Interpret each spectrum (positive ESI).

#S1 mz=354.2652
#1 81.0701/362 [C6H9+]
#2 95.0856/281 [C7H11+]
#3 109.1013/338 [C8H13+]
#4 165.0912/237 [C10H13O2+]
#5 182.1177/988 [C10H16NO2+]
#6 200.1281/1000 [C10H18NO3+]
#7 224.1283/413 [C12H18NO3+]
#8 242.1387/473 [C12H20NO4+]
#9 312.2527/762 [C18H34NO3+ (C2H2O lost)]
#10 354.2646/387 [precursor]
Best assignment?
Ion formula C20H36NO4+; adduct and structure open. Retention time: 5.2 min.

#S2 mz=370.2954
#1 81.0701/556 [C6H9+]
#2 107.0856/447 [C8H11+]
#3 121.1013/396 [C9H13+]
#4 135.1170/454 [C10H15+]
#5 227.1800/457
#6 245.1900/452
#7 273.1848/946
#8 277.2159/1000 [C18H29O2+ (C3H11NO2 lost)]
#9 305.2104/817
#10 323.2217/436
What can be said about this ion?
Ion formula C21H40NO4+; adduct and structure open. Retention time: 5.2 min.

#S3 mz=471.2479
#1 81.0700/144 [C6H9+]
#2 83.0856/57 [C6H11+]
#3 93.0699/38
#4 95.0855/121 [C7H11+]
#5 109.1012/54 [C8H13+]
#6 134.9817/1000 [CH5NaO4P+]
#7 337.2733/355
#8 338.2767/100
#9 359.2558/92 [C21H36NaO3+]
#10 471.2480/313 [precursor]
What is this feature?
Ion C22H41NaO7P+, likely [M+Na]+ of C22H41O7P; structure open. Class: Glycerophospholipids. Retention time: 5.3 min.
Candidates for C22H41O7P [M+Na]+, with the chance of each: CCCCCC=CCC=CCCCCCCCC(=O)OCC(O)COP(=O)(O)OC: 0.43; CCCCCC=CCC=CCCCCCCCC(=O)OC(CO)COP(=O)(O)OC (in silico): 0.06; other: 0.51

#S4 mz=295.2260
#1 81.0700/407 [C6H9+]
#2 93.0699/419 [C7H9+]
#3 95.0491/260 [C6H7O+]
#4 95.0855/284 [C7H11+]
#5 107.0855/305 [C8H11+]
#6 151.1118/492 [C10H15O+]
#7 179.1430/433 [C12H19O+]
#8 277.2158/1000 [C18H29O2+ (H2O lost)]
#9 278.2192/264
#10 295.2262/265 [precursor]
What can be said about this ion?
Ion formula C18H31O3+; adduct and structure open. Retention time: 5.3 min.

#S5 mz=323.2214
#1 81.0700/262 [C6H9+]
#2 93.0699/146 [C7H9+]
#3 95.0855/148 [C7H11+]
#4 97.1012/190 [C7H13+]
#5 107.0855/164 [C8H11+]
#6 125.0961/235 [C8H13O+]
#7 275.2001/162 [C18H27O2+ (CH4O2 lost)]
#8 291.1949/1000 [C18H27O3+ (CH4O lost)]
#9 292.1982/249
#10 305.2103/157 [C19H29O3+ (H2O lost)]
What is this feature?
Ion formula C19H31O4+; adduct and structure open. Co-elutes with S2, which gives this ion as a fragment: possibly formed in the source. Retention time: 5.3 min.

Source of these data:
Species: Zea mays with Bacillus subtilis
Mass spectrometer: Q-Exactive
Preparation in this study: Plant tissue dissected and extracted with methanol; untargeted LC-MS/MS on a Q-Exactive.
Material: corn plant tissue
Extract: methanol
Treatment: Bacillus subtilis inoculation
Title: Corn-Bacillus Interaction V
Tags: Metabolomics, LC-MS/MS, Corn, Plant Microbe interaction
